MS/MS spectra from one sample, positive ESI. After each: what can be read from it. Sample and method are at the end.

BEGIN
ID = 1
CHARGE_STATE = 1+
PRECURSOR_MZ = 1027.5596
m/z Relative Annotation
398.2280 100
1027.5625 52 precursor
456.2702 41
190.1068 22 C8H16NO4+
399.2315 22
506.3223 16
457.2736 10
507.3260 4
END
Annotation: Putatively calyculinamide (C50H83N4O16P, [M+H]+): COCC(C(O)C(O)C(=O)NCCC(C)c1nc(C=CCC2OC3(CC(O)C2C)OC(C(CC(O)C(C)C(O)C(C)C=C(C)C(C)=CC=CC(C)=CC(N)=O)OC)C(OP(=O)(O)O)C3(C)C)co1)N(C)C. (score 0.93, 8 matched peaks). Observed at 10.7 min.

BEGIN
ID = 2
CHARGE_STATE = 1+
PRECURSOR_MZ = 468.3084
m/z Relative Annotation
327.2887 100 C20H39O3+
468.3075 52 precursor
450.2969 20 C22H45NO6P+ (H2O lost)
328.2935 13
296.2948 11 C19H38NO+
113.0597 10 C6H9O2+
98.9837 9 H4O4P+
407.2559 8
451.3022 7
95.0848 6 C7H11+
216.0612 5
END
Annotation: LPE 17:0, C22H46NO7P, [M+H]+; lysophosphatidylethanolamine by its class-specific fragments. Observed at 10.4 min.

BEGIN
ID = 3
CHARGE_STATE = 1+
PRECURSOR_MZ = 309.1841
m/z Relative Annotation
309.1850 100 precursor
81.0334 25 C5H5O+
227.1426 23 C16H19O+ (C5H6O lost)
175.1109 22 C12H15O+
159.0802 18 C11H11O+
147.0799 14 C10H11O+
121.1008 14 C9H13+
105.0691 14 C8H9+
131.0852 13 C10H11+
93.0697 13 C7H9+
161.0947 12 C11H13O+
95.0496 11 C6H7O+
157.1009 11 C12H13+
91.0543 11 C7H7+
291.1737 10 C21H23O+ (H2O lost)
135.0803 10 C9H11O+
145.1004 10 C11H13+
159.1168 9 C12H15+
145.0637 9 C10H9O+
81.0696 8 C6H9+
107.0494 7 C7H7O+
119.0847 7 C9H11+
241.1578 7 C17H21O+ (C4H4O lost)
121.0643 7 C8H9O+
143.0852 6 C11H11+
133.0635 6 C9H9O+
215.1417 5 C15H19O+ (C6H6O lost)
185.0958 5 C13H13O+
END
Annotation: Composition C21H25O2+; not identified further. Observed at 11.3 min.

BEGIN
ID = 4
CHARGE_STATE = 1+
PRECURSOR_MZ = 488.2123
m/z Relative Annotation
155.0629 100 C7H11N2S+
120.0805 27
70.0650 13 C4H8N+
86.0058 11 C3H4NS+
156.0659 7
488.2136 5 precursor
END
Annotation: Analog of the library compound (C#CCCCC(=CCl)CCC(C)C(=O)N=C(C(=O)N1CCCC1c1nccs1)C(C)C); mass difference +26.0157, +C2H2. Ion C26H35ClN3O2S+, neutral C26H34ClN3O2S. Reads as C2H2 more (two carbons and a double bond). The link is tentative. Observed at 10.4 min.

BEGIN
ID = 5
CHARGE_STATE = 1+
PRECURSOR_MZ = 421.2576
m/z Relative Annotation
155.0696 100 C8H11O3+
109.0644 73 C7H9O+
123.0437 59 C7H7O2+
343.2261 19 C22H31O3+ (C2H6O3 lost)
113.0593 11 C6H9O2+
156.0728 9
95.0491 7 C6H7O+
137.0590 6 C8H9O2+
110.0680 6
139.0392 4 C7H7O3+
421.2594 4 precursor
124.0472 4
END
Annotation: Composition C24H37O6+; not identified further. Observed at 11.4 min.

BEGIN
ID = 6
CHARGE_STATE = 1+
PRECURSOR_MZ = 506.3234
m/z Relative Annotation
365.3045 100 C23H41O3+
292.1880 27
366.3087 26
506.3269 19 precursor
503.3584 7
95.0856 7 C7H11+
109.1014 6 C8H13+
129.0542 6 C6H9O3+
293.1928 5
END
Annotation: LPE 20:2, C25H48NO7P, [M+H]+; lysophosphatidylethanolamine by its class-specific fragments. Observed at 11.3 min.

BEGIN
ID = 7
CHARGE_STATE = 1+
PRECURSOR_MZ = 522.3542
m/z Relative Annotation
184.0725 100 C5H15NO4P+
522.3552 56 precursor
104.1065 33 C5H14NO+
86.0960 10 C5H12N+
125.0001 9 C2H6O4P+
END
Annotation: Composition C26H53NO7P+; not identified further. Likely class: Glycerophospholipids. Observed at 10.9 min.

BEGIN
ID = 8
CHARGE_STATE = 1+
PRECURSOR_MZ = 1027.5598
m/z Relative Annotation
398.2286 100
1027.5637 56 precursor
456.2706 41 C20H43NO8P+
190.1070 24 C8H16NO4+
399.2319 21
506.3226 17
457.2734 10
507.3261 5
1009.5541 4
END
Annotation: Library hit: calyculinamide; C50H83N4O16P; [M+H]+; COCC(C(O)C(O)C(=O)NCCC(C)c1nc(C=CCC2OC3(CC(O)C2C)OC(C(CC(O)C(C)C(O)C(C)C=C(C)C(C)=CC=CC(C)=CC(N)=O)OC)C(OP(=O)(O)O)C3(C)C)co1)N(C)C. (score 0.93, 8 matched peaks). Observed at 10.6 min.

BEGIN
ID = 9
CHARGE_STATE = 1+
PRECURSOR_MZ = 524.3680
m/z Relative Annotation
228.1592 100 C12H22NO3+
86.0964 44 C5H12N+
355.3204 42 C22H43O3+
184.0729 30 C5H15NO4P+
374.1884 22
200.1642 15 C11H22NO2+
524.3708 14 precursor
229.1630 14
355.2596 9 C17H40O5P+
70.0652 9 C4H8N+
346.1934 5
104.1070 5 C5H14NO+
375.1908 4
END
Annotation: Level 3: LPC 18:0 | C26H54NO7P | [M+H]+. Observed at 11.1 min.

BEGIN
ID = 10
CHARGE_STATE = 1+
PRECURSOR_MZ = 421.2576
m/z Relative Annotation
155.0699 100 C8H11O3+
109.0645 78 C7H9O+
123.0436 61 C7H7O2+
343.2268 21 C22H31O3+ (C2H6O3 lost)
156.0736 10
113.0593 10 C6H9O2+
95.0490 7 C6H7O+
137.0594 6 C8H9O2+
124.0470 6
110.0677 5
139.0386 5 C7H7O3+
344.2310 5
163.0750 4 C10H11O2+
END
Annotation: Composition C24H37O6+; not identified further. Observed at 11.3 min.

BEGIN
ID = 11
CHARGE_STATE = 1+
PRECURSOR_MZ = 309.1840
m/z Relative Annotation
309.1847 100 precursor
81.0333 31 C5H5O+
159.0799 22 C11H11O+
227.1429 22 C16H19O+ (C5H6O lost)
175.1109 20 C12H15O+
147.0800 18 C10H11O+
95.0490 17 C6H7O+
93.0698 15 C7H9+
105.0695 15 C8H9+
131.0849 14 C10H11+
135.0797 13 C9H11O+
91.0540 12 C7H7+
121.1008 11 C9H13+
145.1005 11 C11H13+
157.1005 11 C12H13+
161.0956 10 C11H13O+
145.0643 9 C10H9O+
291.1744 9 C21H23O+ (H2O lost)
81.0699 9 C6H9+
241.1585 9 C17H21O+ (C4H4O lost)
119.0853 8 C9H11+
143.0847 8 C11H11+
159.1164 7 C12H15+
129.0693 7 C10H9+
185.0960 7 C13H13O+
107.0488 7 C7H7O+
121.0640 7 C8H9O+
117.0694 6 C9H9+
END
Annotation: Composition C21H25O2+; not identified further. Observed at 11.3 min.
Candidates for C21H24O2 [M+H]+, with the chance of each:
  CC(C=CCc1ccoc1)=CC=CC(C)=CCCc1ccoc1 (in silico), p=0.07
  CC(=CCCc1ccoc1)CC#CC1(C)CCCc2ccoc21, p=0.05
  something else, p=0.88

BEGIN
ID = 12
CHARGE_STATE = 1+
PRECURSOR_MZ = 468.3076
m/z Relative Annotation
327.2883 100 C20H39O3+
468.3082 46 precursor
450.2965 22 C22H45NO6P+ (H2O lost)
328.2920 20
296.2943 16 C19H38NO+
98.9830 14 H4O4P+
95.0849 8 C7H11+
407.2557 8 C20H40O6P+ (C2H7NO lost)
113.0588 7 C6H9O2+
173.0197 7 C3H10O6P+
109.1009 6 C8H13+
216.0614 6 C5H15NO6P+
END
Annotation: [M+H]+ of LPE 17:0, C22H46NO7P (rule-based lipid annotation). Observed at 10.4 min.

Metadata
Source: Discodermia (sponge)
Preparation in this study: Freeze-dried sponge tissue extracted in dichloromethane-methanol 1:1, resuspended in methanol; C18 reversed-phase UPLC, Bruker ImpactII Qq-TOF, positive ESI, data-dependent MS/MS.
Run details: method: C18 reversed phase, positive ESI, Bruker ImpactII Qq-TOF; setting: Solomon Islands; material: frozen sponge tissue; extract: dichloromethane-methanol (1:1)
Data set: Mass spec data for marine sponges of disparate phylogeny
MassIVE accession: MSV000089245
